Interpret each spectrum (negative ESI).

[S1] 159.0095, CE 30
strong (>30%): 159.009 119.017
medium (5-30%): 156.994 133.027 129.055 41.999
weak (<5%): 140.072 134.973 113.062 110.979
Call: Not annotated. Eluted at 8.6 min.

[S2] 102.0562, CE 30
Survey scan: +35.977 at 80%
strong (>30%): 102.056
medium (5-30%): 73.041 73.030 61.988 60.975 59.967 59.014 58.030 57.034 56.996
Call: Ion formula C4H8NO2-; adduct and structure open. Estimated probability 1.00. Eluted at 8.6 min.
Peak assignments: m/z 57.034 C3H5O- | m/z 58.030 C2H4NO- | m/z 59.014 C2H3O2- | m/z 73.030 C3H5O2- | m/z 102.056 C4H8NO2- precursor

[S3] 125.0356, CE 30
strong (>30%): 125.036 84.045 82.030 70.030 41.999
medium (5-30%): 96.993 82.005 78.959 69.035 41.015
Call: Ion formula C5H5N2O2-; adduct and structure open. Estimated probability 0.99. Eluted at 8.6 min.
Peak assignments: m/z 41.999 CNO- | m/z 69.035 C4H5O- | m/z 70.030 C3H4NO- | m/z 82.030 C4H4NO- | m/z 125.036 C5H5N2O2- precursor

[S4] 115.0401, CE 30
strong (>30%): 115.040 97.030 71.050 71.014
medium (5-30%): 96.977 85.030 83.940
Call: Ion C5H7O3-, likely [M-H]- of C5H8O3; structure open. Estimated probability 0.93. Eluted at 8.6 min.
Peak assignments: m/z 71.014 C3H3O2- | m/z 71.050 C4H7O- | m/z 85.030 C4H5O2- | m/z 97.030 C5H5O2- | m/z 115.040 C5H7O3- precursor

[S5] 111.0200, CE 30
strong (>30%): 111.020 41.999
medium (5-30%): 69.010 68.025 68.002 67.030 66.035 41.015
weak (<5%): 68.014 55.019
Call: Ion C4H3N2O2-, likely [M-H]- of C4H4N2O2; structure open. Estimated probability 0.99. Eluted at 8.6 min.
Peak assignments: m/z 41.999 CNO- | m/z 55.019 C3H3O- | m/z 67.030 C3H3N2- | m/z 68.002 C2N2O-• | m/z 68.014 C3H2NO- | m/z 69.010 C2HN2O- | m/z 111.020 C4H3N2O2- precursor
Ranked candidates for C4H4N2O2 [M-H]-: Uracil, O=c1cc[nH]c(=O)[nH]1: 23% | 5-methylimidazole-2,4-dione, CC1=NC(=O)NC1=O: 8% | not listed: 69%

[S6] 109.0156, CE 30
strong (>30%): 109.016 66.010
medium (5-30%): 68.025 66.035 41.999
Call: Ion formula C3HN4O-; adduct and structure open. Estimated probability 0.99. Eluted at 8.6 min.
Peak assignments: m/z 41.999 CNO- | m/z 109.016 C3HN4O- precursor

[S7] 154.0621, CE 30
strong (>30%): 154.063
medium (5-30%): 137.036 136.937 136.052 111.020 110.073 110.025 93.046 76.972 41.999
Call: Ion formula C6H8N3O2-; adduct and structure open. Estimated probability 1.00. Eluted at 8.6 min.
Peak assignments: m/z 41.999 CNO- | m/z 93.046 C5H5N2- | m/z 110.025 C5H4NO2- | m/z 110.073 C5H8N3- | m/z 111.020 C4H3N2O2- | m/z 136.052 C6H6N3O- | m/z 137.036 C6H5N2O2- | m/z 154.063 C6H8N3O2- precursor

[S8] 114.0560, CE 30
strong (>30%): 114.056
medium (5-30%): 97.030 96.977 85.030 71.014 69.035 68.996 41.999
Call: Ion formula C5H8NO2-; adduct and structure open. Estimated probability 1.00. Eluted at 8.7 min.
Peak assignments: m/z 41.999 CNO- | m/z 69.035 C4H5O- | m/z 71.014 C3H3O2- | m/z 85.030 C4H5O2- | m/z 97.030 C5H5O2- | m/z 114.056 C5H8NO2- precursor

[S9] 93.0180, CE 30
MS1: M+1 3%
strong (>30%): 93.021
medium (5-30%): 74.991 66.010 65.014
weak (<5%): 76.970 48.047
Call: Not annotated. Eluted at 8.7 min.

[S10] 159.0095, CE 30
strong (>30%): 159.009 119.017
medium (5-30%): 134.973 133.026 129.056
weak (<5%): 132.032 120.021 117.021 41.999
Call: Not annotated. Eluted at 8.7 min.

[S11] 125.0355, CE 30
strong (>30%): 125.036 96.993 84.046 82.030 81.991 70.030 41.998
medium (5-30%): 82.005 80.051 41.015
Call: Ion formula C5H5N2O2-; adduct and structure open. Estimated probability 0.99. Eluted at 8.7 min.
Peak assignments: m/z 41.998 CNO- | m/z 70.030 C3H4NO- | m/z 82.030 C4H4NO- | m/z 125.036 C5H5N2O2- precursor

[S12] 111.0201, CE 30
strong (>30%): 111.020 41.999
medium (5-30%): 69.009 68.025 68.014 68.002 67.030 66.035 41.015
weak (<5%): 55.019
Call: Ion C4H3N2O2-, likely [M-H]- of C4H4N2O2; structure open. Estimated probability 0.99. Eluted at 8.7 min.
Peak assignments: m/z 41.999 CNO- | m/z 55.019 C3H3O- | m/z 67.030 C3H3N2- | m/z 68.002 C2N2O-• | m/z 68.014 C3H2NO- | m/z 69.009 C2HN2O- | m/z 111.020 C4H3N2O2- precursor
Ranked candidates for C4H4N2O2 [M-H]-: Uracil, O=c1cc[nH]c(=O)[nH]1: 23% | 5-methylimidazole-2,4-dione, CC1=NC(=O)NC1=O: 8% | not listed: 69%

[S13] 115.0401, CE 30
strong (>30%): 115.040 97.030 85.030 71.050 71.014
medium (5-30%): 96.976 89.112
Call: Ion C5H7O3-, likely [M-H]- of C5H8O3; structure open. Estimated probability 0.92. Eluted at 8.7 min.
Peak assignments: m/z 71.014 C3H3O2- | m/z 71.050 C4H7O- | m/z 85.030 C4H5O2- | m/z 97.030 C5H5O2- | m/z 115.040 C5H7O3- precursor

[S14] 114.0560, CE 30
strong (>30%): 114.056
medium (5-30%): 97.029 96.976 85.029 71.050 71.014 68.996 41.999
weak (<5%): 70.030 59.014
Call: Ion formula C5H8NO2-; adduct and structure open. Estimated probability 1.00. Eluted at 8.7 min.
Peak assignments: m/z 41.999 CNO- | m/z 59.014 C2H3O2- | m/z 70.030 C3H4NO- | m/z 71.014 C3H3O2- | m/z 71.050 C4H7O- | m/z 85.029 C4H5O2- | m/z 97.029 C5H5O2- | m/z 114.056 C5H8NO2- precursor

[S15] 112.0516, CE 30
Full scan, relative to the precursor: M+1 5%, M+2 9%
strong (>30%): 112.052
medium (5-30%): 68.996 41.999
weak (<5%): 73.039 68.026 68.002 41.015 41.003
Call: Ion C4H6N3O-, likely [M-H]- of C4H7N3O; structure open. Estimated probability 1.00. Eluted at 8.7 min.
Peak assignments: m/z 41.003 C2HO- | m/z 41.999 CNO- | m/z 68.002 C2N2O-• | m/z 112.052 C4H6N3O- precursor
Ranked candidates for C4H7N3O [M-H]-: Creatinine, CN1CC(=O)NC1=N: 11% | not listed: 89%

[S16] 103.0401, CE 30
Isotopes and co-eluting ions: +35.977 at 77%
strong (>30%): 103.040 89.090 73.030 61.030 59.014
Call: Ion formula C4H7O3-; adduct and structure open. Estimated probability 0.99. Eluted at 8.8 min.
Peak assignments: m/z 59.014 C2H3O2- | m/z 61.030 C2H5O2- | m/z 73.030 C3H5O2- | m/z 103.040 C4H7O3- precursor

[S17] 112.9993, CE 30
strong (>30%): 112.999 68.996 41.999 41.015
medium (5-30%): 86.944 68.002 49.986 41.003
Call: Ion C3HN2O3-, likely [M-H]- of C3H2N2O3; structure open. Estimated probability 0.96. Eluted at 8.8 min.
Peak assignments: m/z 41.003 C2HO- | m/z 41.999 CNO- | m/z 68.002 C2N2O-• | m/z 112.999 C3HN2O3- precursor

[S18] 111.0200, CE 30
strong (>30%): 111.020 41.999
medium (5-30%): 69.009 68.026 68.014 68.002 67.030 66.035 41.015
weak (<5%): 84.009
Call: Ion C4H3N2O2-, likely [M-H]- of C4H4N2O2; structure open. Estimated probability 0.99. Eluted at 8.8 min.
Peak assignments: m/z 41.999 CNO- | m/z 67.030 C3H3N2- | m/z 68.002 C2N2O-• | m/z 68.014 C3H2NO- | m/z 69.009 C2HN2O- | m/z 84.009 C3H2NO2- | m/z 111.020 C4H3N2O2- precursor
Ranked candidates for C4H4N2O2 [M-H]-: Uracil, O=c1cc[nH]c(=O)[nH]1: 12% | 5-methylimidazole-2,4-dione, CC1=NC(=O)NC1=O: 8% | not listed: 80%

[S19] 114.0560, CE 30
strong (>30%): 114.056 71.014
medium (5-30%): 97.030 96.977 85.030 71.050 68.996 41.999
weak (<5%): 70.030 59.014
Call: Ion formula C5H8NO2-; adduct and structure open. Estimated probability 1.00. Eluted at 8.8 min.
Peak assignments: m/z 41.999 CNO- | m/z 59.014 C2H3O2- | m/z 70.030 C3H4NO- | m/z 71.014 C3H3O2- | m/z 71.050 C4H7O- | m/z 85.030 C4H5O2- | m/z 97.030 C5H5O2- | m/z 114.056 C5H8NO2- precursor

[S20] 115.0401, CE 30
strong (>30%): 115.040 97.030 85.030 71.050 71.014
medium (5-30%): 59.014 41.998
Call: Ion C5H7O3-, likely [M-H]- of C5H8O3; structure open. Estimated probability 0.94. Eluted at 8.8 min.
Peak assignments: m/z 59.014 C2H3O2- | m/z 71.014 C3H3O2- | m/z 71.050 C4H7O- | m/z 85.030 C4H5O2- | m/z 97.030 C5H5O2- | m/z 115.040 C5H7O3- precursor

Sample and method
Acquired on: Thermo Orbitrap Exploris 120
Sample metadata: run type: pooled QC; chromatography: HILIC; ACQUITY UPLC BEH Amide (150 x 2.1 mm, 1.7 μm); material: Tumor cells
Project: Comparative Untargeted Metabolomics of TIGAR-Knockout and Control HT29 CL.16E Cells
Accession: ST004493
